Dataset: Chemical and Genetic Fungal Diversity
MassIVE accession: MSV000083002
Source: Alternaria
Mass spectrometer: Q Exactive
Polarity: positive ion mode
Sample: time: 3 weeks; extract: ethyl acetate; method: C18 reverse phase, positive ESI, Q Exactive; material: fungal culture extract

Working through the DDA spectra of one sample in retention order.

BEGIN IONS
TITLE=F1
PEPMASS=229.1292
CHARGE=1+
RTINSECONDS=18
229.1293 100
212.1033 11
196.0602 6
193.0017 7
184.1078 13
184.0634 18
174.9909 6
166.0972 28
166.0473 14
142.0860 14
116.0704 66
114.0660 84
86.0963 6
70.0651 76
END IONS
Likely formula C9H16N4O3 ([M+H]+, ion C9H17N4O3+). Class: Carboxylic acids and derivatives. Estimated probability 0.96.
Peaks: m/z 229.1293 C9H17N4O3+ (precursor); m/z 212.1033 C9H14N3O3+ loss of NH3; m/z 184.1078 C8H14N3O2+ loss of CH3NO; m/z 166.0972 C8H12N3O+ loss of CH5NO2; m/z 142.0860 C7H12NO2+ loss of C2H5N3O; m/z 116.0704 C5H10NO2+; m/z 114.0660 C4H8N3O+; m/z 86.0963 C5H12N+; m/z 70.0651 C4H8N+
Chance of each structure for C9H16N4O3 [M+H]+: CC1NC(=NCCCC(N)C(=O)O)N=C1O, p=35%; CC1C(=O)NC(=N)N1CCCC(N)C(=O)O, p=6%; not listed, p=59%

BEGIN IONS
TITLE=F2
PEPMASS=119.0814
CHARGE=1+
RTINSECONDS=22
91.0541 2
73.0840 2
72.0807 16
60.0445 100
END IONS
The ion is C4H11N2O2+. Estimated probability 1.00.
Peaks: m/z 60.0445 C2H6NO+ loss of C2H5NO

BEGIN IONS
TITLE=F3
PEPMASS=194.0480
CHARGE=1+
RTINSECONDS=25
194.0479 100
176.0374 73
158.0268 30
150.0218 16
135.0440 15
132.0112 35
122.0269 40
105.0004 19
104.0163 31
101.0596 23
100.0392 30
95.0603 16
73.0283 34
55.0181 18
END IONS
Ion formula probably C6H12NO4S+. Estimated probability 0.59.
Peaks: m/z 194.0479 C6H12NO4S+ (precursor); m/z 176.0374 C6H10NO3S+ loss of H2O; m/z 158.0268 C6H8NO2S+ loss of 2 H2O; m/z 150.0218 C4H8NO3S+ loss of C2H4O; m/z 132.0112 C4H6NO2S+ loss of C2H6O2; m/z 122.0269 C3H8NO2S+ loss of C3H4O2; m/z 105.0004 C3H5O2S+ loss of C3H7NO2; m/z 104.0163 C3H6NOS+ loss of C3H6O3; m/z 101.0596 C5H9O2+ loss of CH3NO2S; m/z 100.0392 C4H6NO2+ loss of C2H6O2S; m/z 73.0283 C3H5O2+; m/z 55.0181 C3H3O+

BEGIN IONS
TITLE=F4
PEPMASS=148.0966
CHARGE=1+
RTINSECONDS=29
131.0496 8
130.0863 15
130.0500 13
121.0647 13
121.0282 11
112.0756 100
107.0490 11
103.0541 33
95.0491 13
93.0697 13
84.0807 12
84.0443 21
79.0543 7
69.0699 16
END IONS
The ion is C6H14NO3+. Estimated probability 1.00.
Peaks: m/z 130.0863 C6H12NO2+ loss of H2O; m/z 112.0756 C6H10NO+ loss of 2 H2O; m/z 95.0491 C6H7O+ loss of 2 H2O + NH3; m/z 84.0807 C5H10N+ loss of CH2O2 + H2O; m/z 84.0443 C4H6NO+ loss of C2H8O2; m/z 69.0699 C5H9+ loss of CH5NO3

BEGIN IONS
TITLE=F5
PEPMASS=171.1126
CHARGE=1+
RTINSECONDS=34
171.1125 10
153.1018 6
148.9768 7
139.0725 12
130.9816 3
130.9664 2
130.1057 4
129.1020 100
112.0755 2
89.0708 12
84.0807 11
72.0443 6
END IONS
Likely formula C8H14N2O2 ([M+H]+, ion C8H15N2O2+). Estimated probability 0.79.
Peaks: m/z 171.1125 C8H15N2O2+ (precursor); m/z 153.1018 C8H13N2O+ loss of H2O; m/z 129.1020 C6H13N2O+ loss of C2H2O; m/z 89.0708 C3H9N2O+ loss of C5H6O; m/z 84.0807 C5H10N+ loss of C3H5NO2; m/z 72.0443 C3H6NO+ loss of C5H9NO

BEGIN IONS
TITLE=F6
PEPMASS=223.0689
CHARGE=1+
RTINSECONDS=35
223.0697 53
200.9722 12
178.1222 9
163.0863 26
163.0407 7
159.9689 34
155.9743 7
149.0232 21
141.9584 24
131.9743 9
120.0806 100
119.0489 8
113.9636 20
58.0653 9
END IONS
The ion is C8H12N2NaO4+. Another ion of the same compound would help confirm this. Estimated probability 0.91.
Peaks: m/z 223.0697 C8H12N2NaO4+ (precursor); m/z 149.0232 C8H5O3+ loss of H7N2NaO; m/z 120.0806 C8H10N+; m/z 119.0489 C8H7O+; m/z 58.0653 C3H8N+

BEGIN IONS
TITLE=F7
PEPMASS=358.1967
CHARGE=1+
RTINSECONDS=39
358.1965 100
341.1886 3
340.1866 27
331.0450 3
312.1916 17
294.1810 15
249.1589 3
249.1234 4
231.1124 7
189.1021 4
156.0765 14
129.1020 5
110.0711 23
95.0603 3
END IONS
Likely formula C16H27N3O6 ([M+H]+, ion C16H28N3O6+). Class: Carboxylic acids and derivatives. Estimated probability 0.73.
Peaks: m/z 358.1965 C16H28N3O6+ (precursor); m/z 340.1866 C16H26N3O5+ loss of H2O; m/z 312.1916 C15H26N3O4+ loss of CH2O2; m/z 294.1810 C15H24N3O3+ loss of CH2O2 + H2O; m/z 249.1589 C14H21N2O2+; m/z 249.1234 C13H17N2O3+; m/z 231.1124 C13H15N2O2+; m/z 189.1021 C11H13N2O+; m/z 156.0765 C6H10N3O2+; m/z 129.1020 C6H13N2O+; m/z 110.0711 C5H8N3+; m/z 95.0603 C5H7N2+

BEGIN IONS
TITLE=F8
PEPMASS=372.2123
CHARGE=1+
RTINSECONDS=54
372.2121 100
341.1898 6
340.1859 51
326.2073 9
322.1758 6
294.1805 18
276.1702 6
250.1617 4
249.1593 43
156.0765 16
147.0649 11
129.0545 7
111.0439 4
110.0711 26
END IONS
Likely formula C17H29N3O6 ([M+H]+, ion C17H30N3O6+). Estimated probability 0.74.
Peaks: m/z 372.2121 C17H30N3O6+ (precursor); m/z 340.1859 C16H26N3O5+ loss of CH4O; m/z 326.2073 C16H28N3O4+ loss of CH2O2; m/z 322.1758 C16H24N3O4+ loss of CH6O2; m/z 294.1805 C15H24N3O3+ loss of C2H6O3; m/z 276.1702 C15H22N3O2+ loss of C2H8O4; m/z 249.1593 C14H21N2O2+; m/z 156.0765 C6H10N3O2+; m/z 147.0649 C6H11O4+; m/z 129.0545 C6H9O3+; m/z 111.0439 C6H7O2+; m/z 110.0711 C5H8N3+

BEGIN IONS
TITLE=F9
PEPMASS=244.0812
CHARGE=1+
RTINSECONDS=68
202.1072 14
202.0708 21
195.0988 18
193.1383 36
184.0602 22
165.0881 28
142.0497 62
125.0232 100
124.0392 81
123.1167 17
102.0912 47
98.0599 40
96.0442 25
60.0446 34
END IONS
Ion formula probably C10H14NO6+. Estimated probability 0.63.
Peaks: m/z 202.0708 C8H12NO5+ loss of C2H2O; m/z 184.0602 C8H10NO4+ loss of C2H4O2; m/z 142.0497 C6H8NO3+; m/z 125.0232 C6H5O3+; m/z 124.0392 C6H6NO2+; m/z 98.0599 C5H8NO+; m/z 96.0442 C5H6NO+; m/z 60.0446 C2H6NO+

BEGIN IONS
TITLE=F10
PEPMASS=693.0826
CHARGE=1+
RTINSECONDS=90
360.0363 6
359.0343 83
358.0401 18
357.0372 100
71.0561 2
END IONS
Not annotated.

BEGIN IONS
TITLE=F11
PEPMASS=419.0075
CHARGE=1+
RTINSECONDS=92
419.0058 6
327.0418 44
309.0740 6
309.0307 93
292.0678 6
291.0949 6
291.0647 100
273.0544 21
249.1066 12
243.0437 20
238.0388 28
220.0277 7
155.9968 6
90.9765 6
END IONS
No annotation.

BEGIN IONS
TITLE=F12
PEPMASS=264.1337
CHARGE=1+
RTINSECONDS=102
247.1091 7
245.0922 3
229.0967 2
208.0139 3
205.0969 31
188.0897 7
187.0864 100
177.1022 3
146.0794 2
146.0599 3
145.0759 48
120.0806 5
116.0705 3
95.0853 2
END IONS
Likely formula C13H14N2O3 ([M+NH4]+, ion C13H18N3O3+). Estimated probability 0.95.
Peaks: m/z 205.0969 C11H13N2O2+ loss of C2H5NO; m/z 187.0864 C11H11N2O+ loss of C2H7NO2; m/z 145.0759 C9H9N2+; m/z 120.0806 C8H10N+

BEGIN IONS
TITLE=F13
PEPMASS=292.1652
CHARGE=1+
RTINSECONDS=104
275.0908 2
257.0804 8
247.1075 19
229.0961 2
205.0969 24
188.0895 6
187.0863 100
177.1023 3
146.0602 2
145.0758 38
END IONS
The ion is C15H22N3O3+. Estimated probability 0.99.
Peaks: m/z 247.1075 C13H15N2O3+ loss of C2H7N; m/z 205.0969 C11H13N2O2+ loss of C4H9NO; m/z 187.0863 C11H11N2O+; m/z 145.0758 C9H9N2+

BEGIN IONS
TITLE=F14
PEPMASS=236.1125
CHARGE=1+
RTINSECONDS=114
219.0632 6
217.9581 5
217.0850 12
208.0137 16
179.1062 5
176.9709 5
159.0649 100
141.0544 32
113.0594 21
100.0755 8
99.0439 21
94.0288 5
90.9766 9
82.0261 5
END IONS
The ion is C9H18NO6+. Estimated probability 0.95.
Peaks: m/z 159.0649 C7H11O4+ loss of C2H7NO2; m/z 141.0544 C7H9O3+ loss of C2H9NO3; m/z 113.0594 C6H9O2+; m/z 100.0755 C5H10NO+; m/z 99.0439 C5H7O2+; m/z 94.0288 C5H4NO+

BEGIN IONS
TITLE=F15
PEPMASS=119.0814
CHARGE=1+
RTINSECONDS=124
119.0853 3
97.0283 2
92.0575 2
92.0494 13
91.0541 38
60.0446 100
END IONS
The ion is C4H11N2O2+. Estimated probability 1.00.
Peaks: m/z 60.0446 C2H6NO+ loss of C2H5NO

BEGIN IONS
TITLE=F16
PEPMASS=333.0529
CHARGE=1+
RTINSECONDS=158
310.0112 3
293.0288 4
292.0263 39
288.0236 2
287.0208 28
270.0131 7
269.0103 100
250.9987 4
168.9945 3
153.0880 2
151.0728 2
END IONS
Unknown.

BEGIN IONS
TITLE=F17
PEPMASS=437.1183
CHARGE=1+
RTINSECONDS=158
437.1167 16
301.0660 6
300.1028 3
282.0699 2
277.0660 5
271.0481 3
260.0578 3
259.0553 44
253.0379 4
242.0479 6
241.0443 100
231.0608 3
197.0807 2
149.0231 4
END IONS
No annotation.

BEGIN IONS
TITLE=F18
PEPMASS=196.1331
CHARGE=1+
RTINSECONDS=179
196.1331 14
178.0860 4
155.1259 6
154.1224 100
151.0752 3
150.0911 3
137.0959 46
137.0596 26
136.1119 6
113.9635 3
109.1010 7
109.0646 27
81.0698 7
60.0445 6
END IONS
The ion is C11H18NO2+. Estimated probability 0.98.
Peaks: m/z 196.1331 C11H18NO2+ (precursor); m/z 154.1224 C9H16NO+ loss of C2H2O; m/z 137.0959 C9H13O+ loss of C2H5NO; m/z 137.0596 C8H9O2+ loss of C3H9N; m/z 136.1119 C9H14N+ loss of C2H4O2; m/z 109.1010 C8H13+ loss of C3H5NO2; m/z 109.0646 C7H9O+ loss of C4H9NO; m/z 81.0698 C6H9+; m/z 60.0445 C2H6NO+

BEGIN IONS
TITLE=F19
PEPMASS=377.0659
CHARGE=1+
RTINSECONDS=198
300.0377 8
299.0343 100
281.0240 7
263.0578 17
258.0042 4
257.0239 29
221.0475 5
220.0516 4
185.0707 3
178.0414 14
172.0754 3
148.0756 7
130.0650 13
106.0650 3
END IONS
The ion is C15H19Cl2N2O5+. Another ion of the same compound would help confirm this. Estimated probability 0.90.
Peaks: m/z 299.0343 C13H13Cl2N2O2+ loss of C2H6O3; m/z 281.0240 C13H11Cl2N2O+ loss of C2H8O4; m/z 263.0578 C13H12ClN2O2+; m/z 257.0239 C11H11Cl2N2O+; m/z 221.0475 C11H10ClN2O+; m/z 178.0414 C10H9ClN+; m/z 148.0756 C9H10NO+; m/z 130.0650 C9H8N+

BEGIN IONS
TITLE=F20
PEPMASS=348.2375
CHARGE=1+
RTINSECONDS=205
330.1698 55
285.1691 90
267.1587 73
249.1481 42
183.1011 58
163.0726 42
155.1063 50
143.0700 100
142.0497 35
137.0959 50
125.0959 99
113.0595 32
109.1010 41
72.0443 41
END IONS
The ion is C17H34NO6+. Estimated probability 0.98.
Peaks: m/z 285.1691 C15H25O5+ loss of C2H9NO; m/z 267.1587 C15H23O4+ loss of C2H11NO2; m/z 249.1481 C15H21O3+ loss of C2H13NO3; m/z 183.1011 C10H15O3+; m/z 155.1063 C9H15O2+; m/z 143.0700 C7H11O3+; m/z 137.0959 C9H13O+; m/z 125.0959 C8H13O+; m/z 113.0595 C6H9O2+; m/z 109.1010 C8H13+

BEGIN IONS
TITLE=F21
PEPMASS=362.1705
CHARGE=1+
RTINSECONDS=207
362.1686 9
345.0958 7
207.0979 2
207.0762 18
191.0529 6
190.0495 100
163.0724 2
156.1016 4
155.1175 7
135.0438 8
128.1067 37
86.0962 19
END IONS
Ion formula probably C18H24N3O5+. Estimated probability 0.51.
Peaks: m/z 362.1686 C18H24N3O5+ (precursor); m/z 207.0762 C10H11N2O3+; m/z 190.0495 C10H8NO3+; m/z 156.1016 C8H14NO2+; m/z 155.1175 C8H15N2O+; m/z 135.0438 C8H7O2+; m/z 128.1067 C7H14NO+; m/z 86.0962 C5H12N+

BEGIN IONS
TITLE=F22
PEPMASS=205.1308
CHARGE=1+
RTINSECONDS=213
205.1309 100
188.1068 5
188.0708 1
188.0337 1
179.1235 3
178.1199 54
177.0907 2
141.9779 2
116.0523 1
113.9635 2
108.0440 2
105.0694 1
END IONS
The ion is C10H18N2NaO+. Estimated probability 0.94.
Peaks: m/z 205.1309 C10H18N2NaO+ (precursor); m/z 178.1199 C9H17NNaO+ loss of HCN; m/z 108.0440 C6H6NO+ loss of C4H12NNa

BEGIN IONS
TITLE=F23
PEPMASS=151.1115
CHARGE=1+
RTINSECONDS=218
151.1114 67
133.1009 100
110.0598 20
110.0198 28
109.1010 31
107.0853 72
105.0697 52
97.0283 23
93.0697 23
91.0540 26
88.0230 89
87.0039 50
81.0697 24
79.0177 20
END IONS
The ion is C10H15O+. Estimated probability 1.00.
Peaks: m/z 151.1114 C10H15O+ (precursor); m/z 133.1009 C10H13+ loss of H2O; m/z 109.1010 C8H13+ loss of C2H2O; m/z 107.0853 C8H11+ loss of C2H4O; m/z 105.0697 C8H9+ loss of C2H6O; m/z 93.0697 C7H9+ loss of C3H6O; m/z 91.0540 C7H7+ loss of C3H8O; m/z 81.0697 C6H9+ loss of C4H6O; m/z 79.0177 C5H3O+ loss of C5H12

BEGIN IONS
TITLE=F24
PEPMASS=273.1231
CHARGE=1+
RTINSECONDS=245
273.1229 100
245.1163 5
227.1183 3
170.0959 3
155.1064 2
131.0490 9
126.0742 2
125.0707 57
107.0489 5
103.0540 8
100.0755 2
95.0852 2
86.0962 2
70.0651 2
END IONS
Likely formula C15H16N2O3 ([M+H]+, ion C15H17N2O3+). Estimated probability 0.87.
Peaks: m/z 273.1229 C15H17N2O3+ (precursor); m/z 227.1183 C14H15N2O+ loss of CH2O2; m/z 170.0959 C12H12N+; m/z 131.0490 C9H7O+; m/z 125.0707 C6H9N2O+; m/z 107.0489 C7H7O+; m/z 103.0540 C8H7+

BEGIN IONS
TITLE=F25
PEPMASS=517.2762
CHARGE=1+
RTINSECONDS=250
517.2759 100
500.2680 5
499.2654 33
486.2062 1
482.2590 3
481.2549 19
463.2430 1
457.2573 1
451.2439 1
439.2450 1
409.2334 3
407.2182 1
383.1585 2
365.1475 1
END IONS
Likely formula C27H42O8 ([M+Na]+, ion C27H42NaO8+). Class: Steroids and steroid derivatives. Estimated probability 0.95.
Peaks: m/z 517.2759 C27H42NaO8+ (precursor); m/z 499.2654 C27H40NaO7+ loss of H2O; m/z 409.2334 C24H34NaO4+

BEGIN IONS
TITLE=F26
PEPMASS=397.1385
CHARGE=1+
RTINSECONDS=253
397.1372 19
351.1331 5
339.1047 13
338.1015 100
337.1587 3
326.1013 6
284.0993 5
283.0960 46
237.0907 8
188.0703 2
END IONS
Ion formula probably C21H21N2O6+. Estimated probability 0.69.
Peaks: m/z 397.1372 C21H21N2O6+ (precursor); m/z 351.1331 C20H19N2O4+ loss of CH2O2; m/z 338.1015 C19H16NO5+ loss of C2H5NO; m/z 326.1013 C18H16NO5+ loss of C3H5NO; m/z 283.0960 C17H15O4+; m/z 237.0907 C16H13O2+

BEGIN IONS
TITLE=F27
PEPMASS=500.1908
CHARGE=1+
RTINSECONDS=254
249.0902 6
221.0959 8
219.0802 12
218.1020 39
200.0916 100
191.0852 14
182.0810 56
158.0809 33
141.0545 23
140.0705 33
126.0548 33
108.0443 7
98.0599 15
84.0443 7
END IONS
Level 2: C26H29NO9 | [M+H]+ | COCC1OC(OC2OC(=O)C(C(O)c3ccccc3)=C2c2ccccc2)C(NC(C)=O)C(O)C1O. Compound class: Organic oxygen compounds / Organooxygen compounds.
Peaks: m/z 249.0902 C17H13O2+; m/z 221.0959 C16H13O+; m/z 219.0802 C16H11O+; m/z 218.1020 C9H16NO5+; m/z 200.0916 C9H14NO4+; m/z 191.0852 C15H11+; m/z 182.0810 C9H12NO3+; m/z 158.0809 C7H12NO3+; m/z 141.0545 C7H9O3+; m/z 140.0705 C7H10NO2+; m/z 126.0548 C6H8NO2+; m/z 108.0443 C6H6NO+; m/z 98.0599 C5H8NO+; m/z 84.0443 C4H6NO+

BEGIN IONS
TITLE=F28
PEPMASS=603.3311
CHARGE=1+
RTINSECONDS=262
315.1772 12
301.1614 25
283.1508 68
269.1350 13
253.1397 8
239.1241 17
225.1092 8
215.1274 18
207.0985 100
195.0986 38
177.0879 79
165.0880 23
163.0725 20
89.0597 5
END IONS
Unassigned.

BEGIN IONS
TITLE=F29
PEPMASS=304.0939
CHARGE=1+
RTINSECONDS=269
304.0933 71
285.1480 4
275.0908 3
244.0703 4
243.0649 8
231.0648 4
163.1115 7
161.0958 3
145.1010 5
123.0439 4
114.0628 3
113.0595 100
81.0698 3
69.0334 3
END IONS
Likely formula C17H15NO3 ([M+Na]+, ion C17H15NNaO3+). Another ion of the same compound would help confirm this. Estimated probability 0.92.
Peaks: m/z 304.0933 C17H15NNaO3+ (precursor); m/z 145.1010 C11H13+; m/z 123.0439 C7H7O2+; m/z 113.0595 C6H9O2+

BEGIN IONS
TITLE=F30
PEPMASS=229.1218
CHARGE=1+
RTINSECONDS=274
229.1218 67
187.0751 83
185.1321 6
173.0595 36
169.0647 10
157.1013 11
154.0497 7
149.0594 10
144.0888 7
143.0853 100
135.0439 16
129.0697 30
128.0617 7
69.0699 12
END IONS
The ion is C15H17O2+. Estimated probability 0.99.
Peaks: m/z 229.1218 C15H17O2+ (precursor); m/z 187.0751 C12H11O2+ loss of C3H6; m/z 185.1321 C14H17+ loss of CO2; m/z 173.0595 C11H9O2+ loss of C4H8; m/z 169.0647 C12H9O+ loss of C3H8O; m/z 157.1013 C12H13+ loss of C3H4O2; m/z 149.0594 C9H9O2+ loss of C6H8; m/z 143.0853 C11H11+ loss of C4H6O2; m/z 135.0439 C8H7O2+ loss of C7H10; m/z 129.0697 C10H9+; m/z 69.0699 C5H9+
